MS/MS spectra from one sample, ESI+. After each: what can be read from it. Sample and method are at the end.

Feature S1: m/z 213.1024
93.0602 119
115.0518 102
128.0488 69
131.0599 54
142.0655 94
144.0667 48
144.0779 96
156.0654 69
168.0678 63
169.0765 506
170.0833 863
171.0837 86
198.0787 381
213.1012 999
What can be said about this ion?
Neutral formula C13H12N2O ([M+H]+); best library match Harmine, SMILES COc1ccc2c(c1)[nH]c1c(C)nccc12. Compound class: Alkaloids and derivatives > Harmala alkaloids. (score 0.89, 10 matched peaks). Eluted at 20.9 min.
Peaks:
  128.0488 C9H6N+ loss of C4H7NO
  142.0655 C10H8N+ loss of C3H5NO
  169.0765 C11H9N2+ loss of C2H4O
  170.0833 C11H10N2+•
  198.0787 C12H10N2O+•
  213.1012 precursor

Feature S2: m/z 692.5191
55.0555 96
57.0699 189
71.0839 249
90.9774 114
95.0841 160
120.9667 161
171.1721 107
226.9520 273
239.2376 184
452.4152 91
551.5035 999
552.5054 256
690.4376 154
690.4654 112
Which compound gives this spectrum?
Lipid: PE 32:0 (C37H74NO8P, [M+H]+). Eluted at 20.9 min.
Peaks:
  57.0699 C4H9+
  239.2376 C16H31O+
  551.5035 C35H67O4+

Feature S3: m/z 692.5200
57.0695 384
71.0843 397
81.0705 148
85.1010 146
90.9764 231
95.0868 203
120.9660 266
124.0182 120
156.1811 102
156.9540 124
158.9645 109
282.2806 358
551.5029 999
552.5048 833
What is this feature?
Level 3: PE 32:0 | C37H74NO8P | [M+H]+. Sum composition; the individual chains are not resolved. Eluted at 20.9 min.
Peaks:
  57.0695 C4H9+
  81.0705 C6H9+
  85.1010 C6H13+
  156.9540 CH2O7P+
  282.2806 C18H36NO+
  551.5029 C35H67O4+

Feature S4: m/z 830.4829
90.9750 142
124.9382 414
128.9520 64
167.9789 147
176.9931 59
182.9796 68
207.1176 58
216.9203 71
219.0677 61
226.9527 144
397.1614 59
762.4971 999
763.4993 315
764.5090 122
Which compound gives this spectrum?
No annotation. Eluted at 21.0 min.

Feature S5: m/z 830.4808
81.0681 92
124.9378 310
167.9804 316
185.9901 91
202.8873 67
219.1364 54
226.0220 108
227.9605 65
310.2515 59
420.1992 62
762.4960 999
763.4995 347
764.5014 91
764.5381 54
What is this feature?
No annotation. Eluted at 21.0 min.

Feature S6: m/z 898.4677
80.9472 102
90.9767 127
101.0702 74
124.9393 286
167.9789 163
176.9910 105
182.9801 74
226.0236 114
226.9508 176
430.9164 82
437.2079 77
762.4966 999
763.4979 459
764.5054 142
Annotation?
Unassigned. Eluted at 21.0 min.

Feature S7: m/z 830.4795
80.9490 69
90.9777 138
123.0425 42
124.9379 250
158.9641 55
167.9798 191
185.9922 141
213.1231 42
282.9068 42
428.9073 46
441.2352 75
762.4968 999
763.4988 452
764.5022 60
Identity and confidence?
No confident match or formula. Eluted at 21.0 min.

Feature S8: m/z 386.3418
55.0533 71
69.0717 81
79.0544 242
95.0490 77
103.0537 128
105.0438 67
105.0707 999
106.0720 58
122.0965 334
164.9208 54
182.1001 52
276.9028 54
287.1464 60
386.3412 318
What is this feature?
Ion C26H44NO+, likely [M+H]+ of C26H43NO; structure open. Confidence 0.92. Eluted at 21.0 min.
Peaks:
  55.0533 C4H7+
  79.0544 C6H7+
  95.0490 C6H7O+
  103.0537 C8H7+
  105.0707 C8H9+
  122.0965 C8H12N+
  386.3412 precursor

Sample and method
Sample origin: Pseudomonas aeruginosa
Acquired on: timsTOF Pro
Study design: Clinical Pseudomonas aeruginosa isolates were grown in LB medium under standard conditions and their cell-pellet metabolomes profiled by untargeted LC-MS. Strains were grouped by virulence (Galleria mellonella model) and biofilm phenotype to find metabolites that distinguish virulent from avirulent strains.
Run details: method: reversed-phase C18 LC-MS, ESI positive, timsTOF Pro; time: grown to OD600 about 2; medium: LB medium; material: bacterial cell pellet; extract: methanol; strain: isolate F2059
Title: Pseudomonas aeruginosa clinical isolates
Keywords: Pseudomonas aeruginosa
